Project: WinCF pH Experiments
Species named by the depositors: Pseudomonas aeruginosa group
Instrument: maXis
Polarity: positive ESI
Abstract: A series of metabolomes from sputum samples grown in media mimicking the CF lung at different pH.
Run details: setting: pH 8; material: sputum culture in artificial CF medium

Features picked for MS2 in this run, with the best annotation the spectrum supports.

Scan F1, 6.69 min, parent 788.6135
• picco 86.0957: 11 = C5H12N+
• picco 107.9168: 9
• picco 118.1473: 11
• picco 157.0059: 11
• picco 184.0729: 100
• picco 185.0695: 8
• picco 223.9629: 8
• picco 256.8165: 9
• picco 264.2635: 8
• picco 281.1573: 8
• picco 284.8693: 8
• picco 299.0866: 10
• picco 301.2425: 10
• picco 317.2124: 10 = C20H29O3+
• picco 325.1960: 9 = C25H25+
• picco 329.0537: 12
• picco 333.2049: 8 = C20H29O4+
• picco 342.9244: 10
• picco 363.2646: 10 = C19H40O4P+
• picco 380.0679: 8
• picco 440.2533: 10
• picco 453.0325: 9
• picco 483.2426: 9
• picco 508.0186: 8
• picco 593.0418: 9
• picco 603.5343: 9 = C39H71O4+
• picco 627.1526: 8
• picco 788.6105: 8 = C44H87NO8P+ (precursor)
ID: Fragments are those of a phosphatidylcholine. Mass fits PC 36:1, C44H86NO8P, as [M+H]+. Sum composition; the individual chains are not resolved.

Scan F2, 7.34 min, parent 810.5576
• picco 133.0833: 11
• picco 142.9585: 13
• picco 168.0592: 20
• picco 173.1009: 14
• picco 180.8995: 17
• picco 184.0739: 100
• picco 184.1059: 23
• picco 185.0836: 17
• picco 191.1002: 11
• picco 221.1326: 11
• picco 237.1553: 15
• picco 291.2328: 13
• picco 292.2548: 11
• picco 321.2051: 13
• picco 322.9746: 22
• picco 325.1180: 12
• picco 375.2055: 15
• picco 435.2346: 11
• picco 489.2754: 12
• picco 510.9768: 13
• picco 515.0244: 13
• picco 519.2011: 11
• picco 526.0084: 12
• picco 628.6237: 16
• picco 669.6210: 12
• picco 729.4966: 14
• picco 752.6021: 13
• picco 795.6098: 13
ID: No confident match or formula.

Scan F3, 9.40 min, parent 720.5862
• picco 97.0987: 12
• picco 112.1201: 11
• picco 126.0628: 11
• picco 142.9463: 17
• picco 184.0725: 100
• picco 203.1014: 10
• picco 247.2394: 10
• picco 293.1792: 11
• picco 312.3175: 11
• picco 319.2977: 11 = C22H39O+
• picco 331.1503: 13
• picco 395.3122: 14
• picco 396.1862: 11
• picco 415.3732: 14
• picco 417.2917: 11
• picco 419.0884: 12
• picco 429.2659: 12
• picco 450.3163: 12
• picco 473.3138: 13
• picco 510.5938: 11
• picco 570.8456: 13
• picco 576.5782: 11
• picco 578.5146: 17
• picco 579.5231: 17
• picco 581.5625: 13
• picco 605.5542: 23
• picco 620.5594: 12 = C39H74NO4+
• picco 720.5821: 22 = C40H83NO7P+ (precursor)
ID: Lipid: PC O-32:0 (C40H82NO7P, [M+H]+).

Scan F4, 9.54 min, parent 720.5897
• picco 70.0322: 12
• picco 122.1037: 12
• picco 131.0731: 13 = C9H9N+•
• picco 165.1645: 14 = C12H21+
• picco 183.0227: 13
• picco 184.0726: 100
• picco 185.0748: 20
• picco 231.1383: 14 = C15H19O2+
• picco 254.1000: 13
• picco 265.1658: 12
• picco 279.2673: 12 = C19H35O+
• picco 302.3026: 13
• picco 303.3092: 14
• picco 310.1746: 12
• picco 363.2304: 12
• picco 391.2792: 13
• picco 405.2964: 14
• picco 417.3335: 18
• picco 419.3242: 21
• picco 447.3471: 13
• picco 476.4944: 15
• picco 522.6319: 13
• picco 523.6104: 21
• picco 579.5171: 14
• picco 605.5534: 18 = C39H73O4+
• picco 606.5765: 12
• picco 704.4157: 12
• picco 720.5948: 27 = C40H83NO7P+ (precursor)
ID: ether phosphatidylcholine; PC O-32:0; C40H82NO7P; [M+H]+. Sum composition; the individual chains are not resolved.

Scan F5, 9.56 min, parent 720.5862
• picco 98.9824: 8
• picco 120.9643: 8
• picco 123.1230: 8
• picco 123.8697: 9
• picco 165.8961: 8
• picco 181.1239: 16
• picco 184.0734: 100
• picco 184.1161: 10
• picco 185.0779: 8
• picco 195.0636: 8
• picco 212.2073: 7
• picco 247.0052: 7
• picco 273.2216: 8 = C19H29O+
• picco 277.2151: 8 = C18H29O2+
• picco 345.3180: 9
• picco 370.7785: 7
• picco 389.2926: 8
• picco 434.3304: 9
• picco 480.3460: 8 = C24H51NO6P+
• picco 494.5431: 10
• picco 495.5692: 7
• picco 503.0982: 8
• picco 539.3488: 8
• picco 576.4975: 7
• picco 579.5333: 13 = C37H71O4+
• picco 619.2978: 8
• picco 718.7653: 9
• picco 720.5923: 18 = C40H83NO7P+ (precursor)
ID: Lipid: PC O-32:0 (C40H82NO7P, [M+H]+).

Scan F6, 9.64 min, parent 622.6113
• picco 119.0502: 14
• picco 133.0883: 14
• picco 173.9544: 18
• picco 230.0881: 13
• picco 230.1394: 23
• picco 236.2293: 19
• picco 241.2378: 13
• picco 253.2782: 18
• picco 264.2694: 100 = C18H34N+
• picco 265.2667: 22
• picco 282.2811: 30
• picco 313.1720: 14
• picco 321.2332: 14
• picco 335.2309: 14
• picco 340.3582: 17 = C22H46NO+
• picco 341.3659: 15
• picco 359.0229: 14
• picco 363.3333: 13
• picco 392.3107: 13
• picco 405.2191: 15
• picco 510.5584: 13 = C34H72NO+
• picco 525.1829: 16
• picco 604.5922: 17
• picco 619.5302: 14
• picco 619.5948: 19
• picco 620.4313: 22
• picco 620.4660: 13
• picco 620.5283: 14
ID: Head-group and chain ions give ceramide: Cer 18:1;O2/22:0, C40H79NO3, [M+H]+. Double-bond positions are not determined.

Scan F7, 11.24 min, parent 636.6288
• picco 95.0842: 14
• picco 96.0831: 15
• picco 101.0702: 15
• picco 111.0831: 17
• picco 111.1020: 13
• picco 125.0743: 14
• picco 132.1021: 26 = C6H14NO2+
• picco 163.1125: 15 = C11H15O+
• picco 165.1297: 13
• picco 205.1612: 15
• picco 232.1770: 15
• picco 252.2706: 29
• picco 253.2747: 13
• picco 264.2692: 100 = C18H34N+
• picco 265.2726: 24
• picco 282.2792: 24 = C18H36NO+
• picco 286.3082: 14 = C18H40NO+
• picco 294.3216: 15
• picco 303.2897: 16 = C18H39O3+
• picco 310.3194: 17
• picco 320.3262: 13
• picco 321.2839: 15
• picco 445.4841: 13
• picco 580.5823: 13
• picco 618.6167: 23 = C41H80NO2+ loss of H2O
• picco 619.6274: 18
• picco 633.6248: 16
• picco 634.5960: 14
ID: Head-group and chain ions give ceramide: Cer 18:1;O2/23:0, C41H81NO3, [M+H]+. Double-bond positions are not determined.

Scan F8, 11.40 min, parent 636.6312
• picco 82.0625: 6
• picco 95.0822: 6
• picco 123.1144: 7
• picco 125.0964: 9 = C8H13O+
• picco 133.1551: 8
• picco 241.0932: 6
• picco 250.2526: 12 = C17H32N+
• picco 252.2677: 19 = C17H34N+
• picco 258.0294: 6
• picco 264.2686: 100 = C18H34N+
• picco 265.2736: 24
• picco 269.2642: 6
• picco 282.2799: 20 = C18H36NO+
• picco 284.2868: 7
• picco 287.3146: 6
• picco 311.2930: 10 = C20H39O2+
• picco 331.1279: 6
• picco 334.2351: 6
• picco 354.3631: 7
• picco 355.3869: 6
• picco 383.3314: 7
• picco 578.6199: 7 = C39H80NO+ loss of C2H2O2
• picco 596.0490: 8
• picco 601.6041: 9
• picco 618.6167: 16 = C41H80NO2+ loss of H2O
• picco 634.5894: 7
• picco 634.6324: 6
• picco 634.7194: 8
ID: Cer 18:1;O2/23:0, C41H81NO3, [M+H]+; ceramide by its class-specific fragments.

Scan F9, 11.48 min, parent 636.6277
• picco 90.0692: 8
• picco 93.0670: 5
• picco 111.1140: 6
• picco 125.1004: 5
• picco 133.1454: 6
• picco 134.1036: 5
• picco 135.1207: 7
• picco 184.1080: 5
• picco 201.0498: 6
• picco 211.2149: 8
• picco 247.0917: 7
• picco 250.2514: 6 = C17H32N+
• picco 251.2940: 6
• picco 252.2672: 30 = C17H34N+
• picco 254.9055: 5
• picco 255.2801: 6
• picco 264.2686: 100 = C18H34N+
• picco 265.2717: 19
• picco 266.2733: 15
• picco 268.2682: 7
• picco 282.2784: 15 = C18H36NO+
• picco 301.1320: 5
• picco 306.2868: 5
• picco 442.2533: 6
• picco 522.5642: 5
• picco 559.7576: 6
• picco 618.6218: 7
• picco 619.6208: 9
ID: [M+H]+ of Cer 18:1;O2/23:0, C41H81NO3 (rule-based lipid annotation).

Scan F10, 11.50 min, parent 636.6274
• picco 99.0772: 4
• picco 118.0818: 4
• picco 130.8569: 4
• picco 141.1315: 5
• picco 199.1489: 4 = C15H19+
• picco 238.2564: 3
• picco 250.2498: 9
• picco 252.2652: 13
• picco 253.2685: 4
• picco 264.2675: 100 = C18H34N+
• picco 265.2702: 23
• picco 268.2672: 5
• picco 276.1996: 3
• picco 278.2881: 4
• picco 282.2778: 27 = C18H36NO+
• picco 283.2720: 4
• picco 323.1307: 4
• picco 432.7775: 4
• picco 446.3132: 4
• picco 510.8269: 4
• picco 520.5706: 4
• picco 522.5612: 4 = C35H72NO+
• picco 539.5140: 4
• picco 618.6160: 10 = C41H80NO2+ loss of H2O
• picco 619.6274: 6
• picco 633.3966: 4
• picco 634.7156: 6
• picco 636.6362: 4
ID: Head-group and chain ions give ceramide: Cer 18:1;O2/23:0, C41H81NO3, [M+H]+. Double-bond positions are not determined.

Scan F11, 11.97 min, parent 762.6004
• picco 95.0860: 10 = C7H11+
• picco 101.0701: 14
• picco 161.0775: 10
• picco 184.0727: 100
• picco 184.8727: 15
• picco 185.0772: 16
• picco 185.1215: 12
• picco 200.1720: 12
• picco 221.1315: 13 = C17H17+
• picco 252.2631: 12
• picco 269.3130: 14
• picco 286.3146: 11
• picco 295.1164: 12
• picco 394.4047: 12 = C26H52NO+
• picco 412.4139: 10 = C26H54NO2+
• picco 432.1920: 12
• picco 483.4232: 14
• picco 497.3994: 12
• picco 517.2870: 11
• picco 522.5704: 11
• picco 523.6268: 12
• picco 536.7952: 12
• picco 605.5497: 12 = C39H73O4+
• picco 661.6054: 12
• picco 661.7435: 14
• picco 662.6271: 13
• picco 760.8636: 17
• picco 762.6091: 12
ID: Lipid: PC 34:0 (C42H84NO8P, [M+H]+).

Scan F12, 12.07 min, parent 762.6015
• picco 47.9572: 13
• picco 101.0704: 16
• picco 109.1013: 17 = C8H13+
• picco 109.1179: 15
• picco 124.9961: 14
• picco 133.0997: 16
• picco 168.1027: 12 = C9H14NO2+
• picco 174.1500: 26
• picco 184.0739: 100
• picco 185.0724: 12
• picco 206.2040: 15
• picco 221.1548: 15 = C14H21O2+
• picco 243.1557: 18
• picco 354.8016: 16
• picco 383.1786: 12
• picco 398.3694: 13
• picco 441.3430: 12
• picco 482.5284: 14 = C32H68NO+
• picco 485.4260: 12
• picco 494.5518: 13
• picco 501.2851: 13
• picco 518.9103: 14
• picco 522.6000: 14 = C36H76N+
• picco 579.1158: 12
• picco 605.5510: 19 = C39H73O4+
• picco 662.6036: 15 = C42H80NO4+ loss of H5O4P
• picco 760.8579: 15
• picco 762.6010: 17 = C42H85NO8P+ (precursor)
ID: Level 3: PC 34:0 | C42H84NO8P | [M+H]+.
